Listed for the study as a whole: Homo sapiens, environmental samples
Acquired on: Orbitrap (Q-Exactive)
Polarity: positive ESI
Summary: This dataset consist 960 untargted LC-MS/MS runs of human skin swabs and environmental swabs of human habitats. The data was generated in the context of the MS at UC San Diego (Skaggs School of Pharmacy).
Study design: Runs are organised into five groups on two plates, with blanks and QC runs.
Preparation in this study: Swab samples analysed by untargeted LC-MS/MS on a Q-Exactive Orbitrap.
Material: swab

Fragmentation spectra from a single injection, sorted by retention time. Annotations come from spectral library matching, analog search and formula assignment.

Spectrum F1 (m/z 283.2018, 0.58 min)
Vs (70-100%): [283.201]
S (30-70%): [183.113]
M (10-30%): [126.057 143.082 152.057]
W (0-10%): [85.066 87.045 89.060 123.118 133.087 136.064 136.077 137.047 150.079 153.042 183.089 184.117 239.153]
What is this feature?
Likely formula C15H26N2O3 ([M+H]+, ion C15H27N2O3+). Confidence 0.91.
Chance of each structure for C15H26N2O3 [M+H]+: 0.14 CC1(C)CC(O)CC(C)(C)N1CCN1C(=O)CCC1=O (in silico); 0.86 none of these
Peaks: 283.201: precursor; 183.113: C9H15N2O2+; 143.082: C6H11N2O2+; 136.064: C7H8N2O+•; 85.066: C5H9O+

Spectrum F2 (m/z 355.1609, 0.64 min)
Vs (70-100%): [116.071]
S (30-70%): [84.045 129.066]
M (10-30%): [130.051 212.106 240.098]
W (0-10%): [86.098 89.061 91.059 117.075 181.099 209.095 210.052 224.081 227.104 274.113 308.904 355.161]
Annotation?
Likely formula C15H22N4O6 ([M+H]+, ion C15H23N4O6+). Confidence 0.96.
Chance of each structure for C15H22N4O6 [M+H]+: 0.21 NC(=O)CCC(NC(=O)C1CCC(=O)N1)C(=O)N1CCCC1C(=O)O (in silico); 0.79 none of these
Peaks: 355.161: precursor; 240.098: C10H14N3O4+; 210.052: C8H8N3O4+; 129.066: C5H9N2O2+; 116.071: C5H10NO2+; 84.045: C4H6NO+

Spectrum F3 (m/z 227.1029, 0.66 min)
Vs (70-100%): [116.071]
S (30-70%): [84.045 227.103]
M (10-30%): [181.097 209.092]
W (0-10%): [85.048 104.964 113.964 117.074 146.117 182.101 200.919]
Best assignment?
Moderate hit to PyroGlu-Pro, O=C1CCC(C(=O)N2CCCC2C(=O)O)N1; C10H14N2O4 as [M+H]+. The formula is firmer than the structure. (Organic acids and derivatives > Carboxylic acids and derivatives).
Peaks: 227.103: precursor; 209.092: C10H13N2O3+ loss of H2O; 181.097: C9H13N2O2+ loss of CH2O2; 116.071: C5H10NO2+; 84.045: C4H6NO+

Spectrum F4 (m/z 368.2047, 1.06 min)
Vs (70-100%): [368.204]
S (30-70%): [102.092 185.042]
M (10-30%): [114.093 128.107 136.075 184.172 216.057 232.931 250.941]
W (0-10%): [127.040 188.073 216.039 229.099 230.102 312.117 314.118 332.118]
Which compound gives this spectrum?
Likely formula C17H31NO6 ([M+Na]+, ion C17H31NNaO6+). This ion alone may not settle the call. Confidence 0.92.
Peaks: 368.204: precursor; 230.102: C10H16NO5+; 185.042: C6H10NaO5+; 136.075: C8H10NO+; 128.107: C7H14NO+; 127.040: C6H7O3+; 102.092: C5H12NO+

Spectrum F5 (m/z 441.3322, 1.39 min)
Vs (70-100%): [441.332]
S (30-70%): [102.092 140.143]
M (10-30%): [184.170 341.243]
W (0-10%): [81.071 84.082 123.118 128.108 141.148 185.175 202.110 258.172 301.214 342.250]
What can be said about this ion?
Likely formula C24H44N2O5 ([M+H]+, ion C24H45N2O5+). Likely class: Piperidines. Confidence 0.98.
Chance of each structure for C24H44N2O5 [M+H]+: 0.12 CC1(C)CC(OC(=O)CCC(=O)OC2CC(C)(C)N(CCO)C(C)(C)C2)CC(C)(C)N1 (in silico); 0.88 none of these
Peaks: 441.332: precursor; 341.243: C18H33N2O4+; 184.170: C11H22NO+; 140.143: C9H18N+; 102.092: C5H12NO+

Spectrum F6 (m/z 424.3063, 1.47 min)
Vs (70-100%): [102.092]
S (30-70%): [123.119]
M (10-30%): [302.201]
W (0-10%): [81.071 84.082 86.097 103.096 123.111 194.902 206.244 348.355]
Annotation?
The ion is C24H42NO5+. This ion alone may not settle the call. Confidence 0.91.
Peaks: 102.092: C5H12NO+; 86.097: C5H12N+; 84.082: C5H10N+; 81.071: C6H9+

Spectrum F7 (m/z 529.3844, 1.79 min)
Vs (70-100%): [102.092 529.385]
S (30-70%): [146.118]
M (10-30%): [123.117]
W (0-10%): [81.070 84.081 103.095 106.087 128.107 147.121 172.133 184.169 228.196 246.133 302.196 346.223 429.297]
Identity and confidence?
Likely formula C28H52N2O7 ([M+H]+, ion C28H53N2O7+). Confidence 0.94.
Peaks: 529.385: precursor; 429.297: C22H41N2O6+; 346.223: C17H32NO6+; 302.196: C15H28NO5+; 184.169: C11H22NO+; 146.118: C7H16NO2+; 128.107: C7H14NO+; 102.092: C5H12NO+; 84.081: C5H10N+

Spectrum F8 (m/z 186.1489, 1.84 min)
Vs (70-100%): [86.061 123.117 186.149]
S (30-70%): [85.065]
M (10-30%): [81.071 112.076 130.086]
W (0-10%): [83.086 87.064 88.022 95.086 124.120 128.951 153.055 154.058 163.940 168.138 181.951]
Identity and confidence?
The ion is C10H20NO2+. Confidence 1.00.
Peaks: 186.149: precursor; 168.138: C10H18NO+ loss of H2O; 130.086: C6H12NO2+ loss of C4H8; 112.076: C6H10NO+ loss of C4H10O; 86.061: C4H8NO+; 85.065: C5H9O+; 83.086: C6H11+; 81.071: C6H9+

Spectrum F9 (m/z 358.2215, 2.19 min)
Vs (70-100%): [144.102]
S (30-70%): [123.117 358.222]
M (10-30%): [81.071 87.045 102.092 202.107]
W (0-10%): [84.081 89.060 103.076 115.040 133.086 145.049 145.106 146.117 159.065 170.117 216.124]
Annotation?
The ion is C18H32NO6+. Confidence 0.91.
Peaks: 358.222: precursor; 216.124: C10H18NO4+; 202.107: C9H16NO4+; 159.065: C7H11O4+; 146.117: C7H16NO2+; 145.049: C6H9O4+; 144.102: C7H14NO2+; 133.086: C6H13O3+; 115.040: C5H7O3+; 103.076: C5H11O2+; 102.092: C5H12NO+; 89.060: C4H9O2+; 87.045: C4H7O2+; 84.081: C5H10N+; 81.071: C6H9+

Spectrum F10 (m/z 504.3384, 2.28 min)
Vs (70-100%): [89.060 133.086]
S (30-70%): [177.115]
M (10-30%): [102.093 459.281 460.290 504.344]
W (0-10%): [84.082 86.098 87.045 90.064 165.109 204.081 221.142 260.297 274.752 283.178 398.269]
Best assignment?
The ion is C22H50NO11+. Likely class: Organooxygen compounds. Confidence 0.97.
Peaks: 504.344: precursor; 459.281: C20H43O11+ loss of C2H7N; 177.115: C11H15NO+•; 133.086: C6H13O3+; 89.060: C4H9O2+

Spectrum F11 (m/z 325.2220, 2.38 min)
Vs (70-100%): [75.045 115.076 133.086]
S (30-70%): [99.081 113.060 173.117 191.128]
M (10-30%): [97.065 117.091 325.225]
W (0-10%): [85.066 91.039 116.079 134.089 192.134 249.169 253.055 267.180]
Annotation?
Likely formula C15H32O7 ([M+H]+, ion C15H33O7+). Confidence 0.96.
Chance of each structure for C15H32O7 [M+H]+: 0.12 CC(O)COCC(COCC(C)OCC(C)O)OCC(C)O; 0.05 CC(O)COC(C)COCC(O)COC(C)COC(C)CO; 0.83 none of these
Peaks: 325.225: precursor; 249.169: C12H25O5+ loss of C3H8O2; 191.128: C9H19O4+; 173.117: C9H17O3+; 133.086: C6H13O3+; 117.091: C6H13O2+; 115.076: C6H11O2+; 113.060: C6H9O2+; 99.081: C6H11O+; 97.065: C6H9O+; 91.039: C3H7O3+; 75.045: C3H7O2+

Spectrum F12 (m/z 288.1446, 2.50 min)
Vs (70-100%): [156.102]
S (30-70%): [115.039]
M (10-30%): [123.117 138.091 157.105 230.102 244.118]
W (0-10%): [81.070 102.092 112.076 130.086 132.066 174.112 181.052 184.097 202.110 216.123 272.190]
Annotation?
The ion is C13H22NO6+. Confidence 1.00.
Peaks: 244.118: C11H18NO5+ loss of C2H4O; 230.102: C10H16NO5+ loss of C3H6O; 216.123: C10H18NO4+ loss of C3H4O2; 184.097: C9H14NO3+; 174.112: C8H16NO3+; 156.102: C8H14NO2+; 138.091: C8H12NO+; 132.066: C5H10NO3+; 130.086: C6H12NO2+; 115.039: C5H7O3+; 112.076: C6H10NO+; 102.092: C5H12NO+; 81.070: C6H9+

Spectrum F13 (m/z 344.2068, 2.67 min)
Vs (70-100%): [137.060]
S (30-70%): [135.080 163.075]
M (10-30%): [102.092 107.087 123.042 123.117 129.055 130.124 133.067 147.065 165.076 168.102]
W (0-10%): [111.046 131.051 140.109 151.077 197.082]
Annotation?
Likely formula C17H26O6 ([M+NH4]+, ion C17H30NO6+). Confidence 0.92.
Peaks: 197.082: C10H13O4+; 168.102: C9H14NO2+; 165.076: C6H13O5+; 163.075: C10H11O2+; 147.065: C6H11O4+; 137.060: C8H9O2+; 135.080: C9H11O+; 129.055: C6H9O3+

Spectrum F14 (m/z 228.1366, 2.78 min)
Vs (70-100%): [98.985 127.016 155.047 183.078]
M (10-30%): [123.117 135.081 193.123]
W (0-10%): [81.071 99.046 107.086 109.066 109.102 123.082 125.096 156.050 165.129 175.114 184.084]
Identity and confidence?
Likely formula C8H19O4P ([M+NH4]+, ion C8H23NO4P+). Likely class: Organic phosphoric acids and derivatives. Confidence 0.94.
Chance of each structure for C8H19O4P [M+NH4]+: 0.40 butyl diethyl phosphate, CCCCOP(=O)(OCC)OCC; 0.03 diethyl 2-methylpropyl phosphate, CCOP(=O)(OCC)OCC(C)C; 0.57 none of these
Peaks: 183.078: C6H16O4P+ loss of C2H7N; 155.047: C4H12O4P+ loss of C4H11N; 127.016: C2H8O4P+; 125.096: C8H13O+; 109.102: C8H13+; 107.086: C8H11+; 98.985: H4O4P+

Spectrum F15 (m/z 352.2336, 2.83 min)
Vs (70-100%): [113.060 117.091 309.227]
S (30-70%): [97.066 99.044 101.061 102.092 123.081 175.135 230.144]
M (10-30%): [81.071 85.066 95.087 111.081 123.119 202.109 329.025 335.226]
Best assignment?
The ion is C16H34NO7+. Confidence 0.93.
Peaks: 309.227: C15H33O6+ loss of HNCO; 175.135: C12H17N+•; 123.081: C8H11O+; 117.091: C6H13O2+; 113.060: C6H9O2+; 111.081: C7H11O+; 99.044: C5H7O2+; 95.087: C7H11+; 85.066: C5H9O+; 81.071: C6H9+

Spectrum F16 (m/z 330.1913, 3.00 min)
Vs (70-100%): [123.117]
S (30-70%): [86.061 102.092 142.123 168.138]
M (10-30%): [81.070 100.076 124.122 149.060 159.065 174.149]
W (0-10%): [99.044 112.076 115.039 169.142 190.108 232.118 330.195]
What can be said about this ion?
The ion is C16H28NO6+. Confidence 0.94.
Peaks: 330.195: precursor; 232.118: C10H18NO5+ loss of C6H10O; 190.108: C8H16NO4+; 174.149: C9H20NO2+; 168.138: C10H18NO+; 159.065: C7H11O4+; 149.060: C9H9O2+; 142.123: C8H16NO+; 115.039: C5H7O3+; 112.076: C6H10NO+; 102.092: C5H12NO+; 100.076: C5H10NO+; 99.044: C5H7O2+; 86.061: C4H8NO+; 81.070: C6H9+

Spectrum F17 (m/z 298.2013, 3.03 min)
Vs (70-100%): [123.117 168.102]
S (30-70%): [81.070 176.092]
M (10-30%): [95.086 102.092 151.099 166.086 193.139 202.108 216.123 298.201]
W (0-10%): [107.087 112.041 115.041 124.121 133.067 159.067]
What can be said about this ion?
The ion is C16H28NO4+. Confidence 0.98.
Peaks: 298.201: precursor; 216.123: C10H18NO4+ loss of C6H10; 202.108: C9H16NO4+ loss of C7H12; 176.092: C7H14NO4+; 168.102: C9H14NO2+; 166.086: C9H12NO2+; 151.099: C9H13NO+•; 102.092: C5H12NO+; 95.086: C7H11+; 81.070: C6H9+

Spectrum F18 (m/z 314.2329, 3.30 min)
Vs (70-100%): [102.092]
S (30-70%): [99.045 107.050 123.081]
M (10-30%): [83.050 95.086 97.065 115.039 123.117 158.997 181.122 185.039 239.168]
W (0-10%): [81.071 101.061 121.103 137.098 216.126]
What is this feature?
The ion is C17H32NO4+. Confidence 0.98.
Peaks: 181.122: C11H17O2+; 123.081: C8H11O+; 115.039: C5H7O3+; 107.050: C7H7O+; 102.092: C5H12NO+; 99.045: C5H7O2+; 97.065: C6H9O+; 95.086: C7H11+; 83.050: C5H7O+

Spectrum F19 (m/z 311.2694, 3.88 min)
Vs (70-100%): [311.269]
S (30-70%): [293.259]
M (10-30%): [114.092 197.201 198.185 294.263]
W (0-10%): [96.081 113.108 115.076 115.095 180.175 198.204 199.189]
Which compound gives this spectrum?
The ion is C18H35N2O2+. Confidence 0.97.
Peaks: 311.269: precursor; 293.259: C18H33N2O+ loss of H2O; 198.185: C12H24NO+; 197.201: C12H25N2+; 180.175: C12H22N+; 115.076: C6H11O2+; 114.092: C6H12NO+; 113.108: C6H13N2+; 96.081: C6H10N+

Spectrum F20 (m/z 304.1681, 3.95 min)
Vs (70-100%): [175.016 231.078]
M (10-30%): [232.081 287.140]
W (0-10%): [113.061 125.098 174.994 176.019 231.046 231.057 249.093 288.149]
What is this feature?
Likely formula C14H23O4P ([M+NH4]+, ion C14H27NO4P+). Confidence 0.96.
Chance of each structure for C14H23O4P [M+NH4]+: 0.10 dibutyl phenyl phosphate, CCCCOP(=O)(OCCCC)Oc1ccccc1; 0.09 (2,4-ditert-butylphenyl) dihydrogen phosphate, CC(C)(C)c1ccc(OP(=O)(O)O)c(C(C)(C)C)c1; 0.05 (3,5-ditert-butylphenyl) dihydrogen phosphate, CC(C)(C)c1cc(OP(=O)(O)O)cc(C(C)(C)C)c1; 0.76 none of these
Peaks: 287.140: C14H24O4P+ loss of NH3; 231.078: C10H16O4P+ loss of C4H11N; 175.016: C6H8O4P+
